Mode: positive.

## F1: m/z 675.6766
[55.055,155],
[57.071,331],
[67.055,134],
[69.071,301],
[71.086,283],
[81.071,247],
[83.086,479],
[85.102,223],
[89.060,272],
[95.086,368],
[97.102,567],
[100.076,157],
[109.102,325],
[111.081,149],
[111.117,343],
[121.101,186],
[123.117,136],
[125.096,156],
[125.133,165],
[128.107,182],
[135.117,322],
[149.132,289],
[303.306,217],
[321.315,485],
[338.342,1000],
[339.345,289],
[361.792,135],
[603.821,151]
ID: Ion formula C44H87N2O2+; adduct and structure open. Likely class: Fatty Acyls. Observed at 8.8 min. CE 30.
Assigned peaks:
- 338.342: C22H44NO+
- 303.306: C22H39+
- 149.132: C11H17+
- 135.117: C10H15+
- 128.107: C7H14NO+
- 125.133: C9H17+
- 125.096: C8H13O+
- 123.117: C9H15+
- 121.101: C9H13+
- 111.117: C8H15+
- 111.081: C7H11O+
- 109.102: C8H13+
- 100.076: C5H10NO+
- 97.102: C7H13+
- 95.086: C7H11+
- 85.102: C6H13+
- 83.086: C6H11+
- 81.071: C6H9+
- 71.086: C5H11+
- 69.071: C5H9+
- 67.055: C5H7+
- 57.071: C4H9+
- 55.055: C4H7+

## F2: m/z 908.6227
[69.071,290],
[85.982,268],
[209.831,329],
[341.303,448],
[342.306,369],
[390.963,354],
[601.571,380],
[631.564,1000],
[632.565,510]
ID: [M+NH4]+ of PI 38:2, C47H87O13P (rule-based lipid annotation). Observed at 9.4 min. CE 30.
Assigned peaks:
- 69.071: C5H9+

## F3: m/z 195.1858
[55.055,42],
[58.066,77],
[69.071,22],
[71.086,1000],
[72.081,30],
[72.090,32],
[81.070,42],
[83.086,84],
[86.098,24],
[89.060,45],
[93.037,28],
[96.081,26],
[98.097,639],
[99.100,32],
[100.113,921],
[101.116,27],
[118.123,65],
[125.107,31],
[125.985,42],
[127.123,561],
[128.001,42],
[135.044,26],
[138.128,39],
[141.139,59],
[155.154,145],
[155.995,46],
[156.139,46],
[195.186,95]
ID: Ion formula C12H23N2+; adduct and structure open. Observed at 8.6 min. CE 30.
Assigned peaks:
- 195.186: C12H23N2+ (precursor)
- 155.154: C9H19N2+ (loss of C3H4)
- 141.139: C8H17N2+ (loss of C4H6)
- 127.123: C7H15N2+ (loss of C5H8)
- 100.113: C6H14N+ (loss of C6H9N)
- 98.097: C6H12N+ (loss of C6H11N)
- 83.086: C6H11+
- 81.070: C6H9+
- 71.086: C5H11+
- 58.066: C3H8N+
- 55.055: C4H7+

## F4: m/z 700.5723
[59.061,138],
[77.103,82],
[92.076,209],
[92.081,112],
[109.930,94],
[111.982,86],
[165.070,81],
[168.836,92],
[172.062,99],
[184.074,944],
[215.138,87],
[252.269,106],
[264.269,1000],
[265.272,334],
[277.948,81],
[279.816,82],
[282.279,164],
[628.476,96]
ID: [M+H]+ of HexCer 18:1;O2/16:0, C40H77NO8 (rule-based lipid annotation). Observed at 9.6 min. CE 30.
Assigned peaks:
- 282.279: C18H36NO+
- 264.269: C18H34N+
- 252.269: C17H34N+
- 172.062: C7H10NO4+
- 165.070: C13H9+

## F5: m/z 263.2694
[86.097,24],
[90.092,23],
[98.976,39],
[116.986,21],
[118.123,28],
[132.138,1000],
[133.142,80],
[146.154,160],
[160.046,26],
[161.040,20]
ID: Ion formula C14H35N2O2+; adduct and structure open. Likely class: Organonitrogen compounds. This ion alone may not settle the call. Observed at 9.2 min. CE 30.
Assigned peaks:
- 146.154: C8H20NO+
- 132.138: C7H18NO+

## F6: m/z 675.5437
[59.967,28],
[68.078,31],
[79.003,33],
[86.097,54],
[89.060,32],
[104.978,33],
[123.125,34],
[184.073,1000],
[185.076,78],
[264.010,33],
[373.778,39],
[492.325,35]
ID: Lipid: SM 32:1;O2 (C37H75N2O6P, [M+H]+). Only the total of carbons and double bonds is known. Observed at 9.1 min. CE 30.
Assigned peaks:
- 184.073: C5H15NO4P+
- 86.097: C5H12N+

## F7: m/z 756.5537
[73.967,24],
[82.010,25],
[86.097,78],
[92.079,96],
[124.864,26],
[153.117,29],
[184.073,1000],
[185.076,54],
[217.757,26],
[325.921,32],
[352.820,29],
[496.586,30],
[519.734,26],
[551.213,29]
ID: Fragments are those of a phosphatidylcholine. Mass fits PC 34:3, C42H78NO8P, as [M+H]+. Observed at 9.4 min. CE 30.
Assigned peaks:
- 184.073: C5H15NO4P+
- 86.097: C5H12N+

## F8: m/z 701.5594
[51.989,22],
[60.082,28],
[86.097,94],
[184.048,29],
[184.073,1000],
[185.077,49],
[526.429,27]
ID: SM 34:2;O2, C39H77N2O6P, [M+H]+; sphingomyelin by its class-specific fragments. Observed at 9.1 min. CE 30.
Assigned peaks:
- 184.073: C5H15NO4P+
- 86.097: C5H12N+

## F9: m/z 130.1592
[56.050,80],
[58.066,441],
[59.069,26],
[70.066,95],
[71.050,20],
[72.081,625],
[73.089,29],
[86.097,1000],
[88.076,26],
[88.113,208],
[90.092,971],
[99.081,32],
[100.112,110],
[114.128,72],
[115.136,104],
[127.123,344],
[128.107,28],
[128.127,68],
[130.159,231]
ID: Ion formula C8H20N+; adduct and structure open. Likely class: Organonitrogen compounds. Observed at 9.4 min. CE 30.
Structure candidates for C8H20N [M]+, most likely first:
- diethyl-methyl-propylazanium, CCC[N+](C)(CC)CC, p=0.06
- Tetraethylammonium, CC[N+](CC)(CC)CC, p=0.04
- something else, p=0.90
Assigned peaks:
- 130.159: C8H20N+ (precursor)
- 114.128: C7H16N+ (loss of CH4)
- 100.112: C6H14N+ (loss of C2H6)
- 88.113: C5H14N+ (loss of C3H6)
- 86.097: C5H12N+ (loss of C3H8)
- 72.081: C4H10N+ (loss of C4H10)
- 58.066: C3H8N+ (loss of C5H12)

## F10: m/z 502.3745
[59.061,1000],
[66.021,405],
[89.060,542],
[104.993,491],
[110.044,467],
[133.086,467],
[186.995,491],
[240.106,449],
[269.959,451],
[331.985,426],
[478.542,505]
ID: Not annotated. Observed at 9.2 min. CE 30.

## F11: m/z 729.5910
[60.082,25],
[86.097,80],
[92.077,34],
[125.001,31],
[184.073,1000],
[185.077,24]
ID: [M+H]+ of SM 36:2;O2, C41H81N2O6P (rule-based lipid annotation). Observed at 9.6 min. CE 30.
Assigned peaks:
- 184.073: C5H15NO4P+
- 86.097: C5H12N+

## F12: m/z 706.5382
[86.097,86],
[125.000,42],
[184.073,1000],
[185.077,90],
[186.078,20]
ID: PC 30:0, C38H76NO8P, [M+H]+; phosphatidylcholine by its class-specific fragments. Sum composition; the individual chains are not resolved. Observed at 9.5 min. CE 30.
Assigned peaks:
- 184.073: C5H15NO4P+
- 125.000: C2H6O4P+
- 86.097: C5H12N+

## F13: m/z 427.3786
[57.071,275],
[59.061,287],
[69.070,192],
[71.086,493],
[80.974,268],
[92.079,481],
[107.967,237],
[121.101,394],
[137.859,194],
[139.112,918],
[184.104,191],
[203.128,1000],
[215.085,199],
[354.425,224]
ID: C26H51O4+; most likely C26H50O4 as [M+H]+. No structure assigned. Likely class: Fatty Acyls. Observed at 9.4 min. CE 30.
Structure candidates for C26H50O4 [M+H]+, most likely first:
- bis (2ethylhexyl) sebacate, CCCCC(CC)COC(=O)CCCCCCCCC(=O)OCC(CC)CCCC, p=0.30
- Dioctyl sebacate, CCCCCCCCOC(=O)CCCCCCCCC(=O)OCCCCCCCC, p=0.15
- bis(6-methylheptyl) decanedioate, CC(C)CCCCCOC(=O)CCCCCCCCC(=O)OCCCCCC(C)C, p=0.05
- bis(2,2,4-trimethylpentyl) decanedioate, CC(C)CC(C)(C)COC(=O)CCCCCCCCC(=O)OCC(C)(C)CC(C)C, p=0.03
- something else, p=0.47
Assigned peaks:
- 203.128: C10H19O4+
- 139.112: C9H15O+
- 121.101: C9H13+
- 71.086: C5H11+
- 69.070: C5H9+
- 57.071: C4H9+

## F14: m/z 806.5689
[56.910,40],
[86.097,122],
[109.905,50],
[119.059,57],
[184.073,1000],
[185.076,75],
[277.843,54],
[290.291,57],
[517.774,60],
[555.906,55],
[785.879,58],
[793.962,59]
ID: phosphatidylcholine; PC 38:6; C46H80NO8P; [M+H]+. Observed at 9.4 min. CE 30.
Assigned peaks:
- 184.073: C5H15NO4P+
- 86.097: C5H12N+

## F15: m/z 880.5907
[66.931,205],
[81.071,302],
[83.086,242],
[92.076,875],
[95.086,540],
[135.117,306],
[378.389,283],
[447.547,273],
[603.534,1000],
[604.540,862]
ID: Fragments are those of a phosphatidylinositol. Mass fits PI 36:2, C45H83O13P, as [M+NH4]+. Observed at 9.0 min. CE 30.
Assigned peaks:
- 135.117: C10H15+
- 95.086: C7H11+
- 83.086: C6H11+
- 81.071: C6H9+

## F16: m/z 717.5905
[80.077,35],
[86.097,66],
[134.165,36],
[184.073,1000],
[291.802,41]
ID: Fragments are those of a sphingomyelin. Mass fits SM 35:1;O2, C40H81N2O6P, as [M+H]+. Sum composition; the individual chains are not resolved. Observed at 9.6 min. CE 30.
Assigned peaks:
- 184.073: C5H15NO4P+
- 86.097: C5H12N+

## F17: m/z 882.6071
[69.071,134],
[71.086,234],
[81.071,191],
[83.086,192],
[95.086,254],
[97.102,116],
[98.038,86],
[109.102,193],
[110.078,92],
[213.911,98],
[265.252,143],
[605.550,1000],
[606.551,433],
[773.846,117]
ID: Fragments are those of a phosphatidylinositol. Mass fits PI 36:1, C45H85O13P, as [M+NH4]+. Observed at 9.3 min. CE 30.
Assigned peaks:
- 109.102: C8H13+
- 97.102: C7H13+
- 95.086: C7H11+
- 83.086: C6H11+
- 81.071: C6H9+
- 71.086: C5H11+
- 69.071: C5H9+

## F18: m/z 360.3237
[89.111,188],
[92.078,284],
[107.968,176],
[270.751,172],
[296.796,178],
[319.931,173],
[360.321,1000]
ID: No annotation. Observed at 8.8 min. CE 30.

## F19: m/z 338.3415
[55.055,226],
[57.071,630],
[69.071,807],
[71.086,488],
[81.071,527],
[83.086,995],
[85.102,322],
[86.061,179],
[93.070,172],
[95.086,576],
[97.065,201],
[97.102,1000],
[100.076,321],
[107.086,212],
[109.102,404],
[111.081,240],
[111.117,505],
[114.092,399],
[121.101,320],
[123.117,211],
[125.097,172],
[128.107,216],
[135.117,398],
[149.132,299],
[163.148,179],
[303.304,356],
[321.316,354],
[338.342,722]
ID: Ion formula C22H44NO+; adduct and structure open. May be an in-source fragment. Observed at 8.8 min. CE 30.
Assigned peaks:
- 338.342: C22H44NO+ (precursor)
- 321.316: C22H41O+ (loss of NH3)
- 163.148: C12H19+
- 149.132: C11H17+
- 135.117: C10H15+
- 128.107: C7H14NO+
- 125.097: C8H13O+
- 123.117: C9H15+
- 121.101: C9H13+
- 114.092: C6H12NO+
- 111.117: C8H15+
- 111.081: C7H11O+
- 109.102: C8H13+
- 107.086: C8H11+
- 100.076: C5H10NO+
- 97.102: C7H13+
- 97.065: C6H9O+
- 95.086: C7H11+
- 93.070: C7H9+
- 86.061: C4H8NO+
- 85.102: C6H13+
- 83.086: C6H11+
- 81.071: C6H9+
- 71.086: C5H11+
- 69.071: C5H9+
- 57.071: C4H9+
- 55.055: C4H7+

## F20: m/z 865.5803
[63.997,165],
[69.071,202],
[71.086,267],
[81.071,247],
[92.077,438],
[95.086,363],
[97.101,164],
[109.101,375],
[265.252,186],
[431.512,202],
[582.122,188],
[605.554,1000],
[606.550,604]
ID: C45H86O13P+; most likely C45H85O13P as [M+H]+. No structure assigned. Observed at 9.3 min. CE 30.
Assigned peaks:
- 605.554: C39H73O4+
- 109.101: C8H13+
- 97.101: C7H13+
- 95.086: C7H11+
- 81.071: C6H9+
- 71.086: C5H11+
- 69.071: C5H9+

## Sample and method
Sample origin: Homo sapiens
Instrument: Thermo Q Exactive Orbitrap
Strain: K562
Material: cultured cells
Genotype: IFITM3 overexpression
Sample: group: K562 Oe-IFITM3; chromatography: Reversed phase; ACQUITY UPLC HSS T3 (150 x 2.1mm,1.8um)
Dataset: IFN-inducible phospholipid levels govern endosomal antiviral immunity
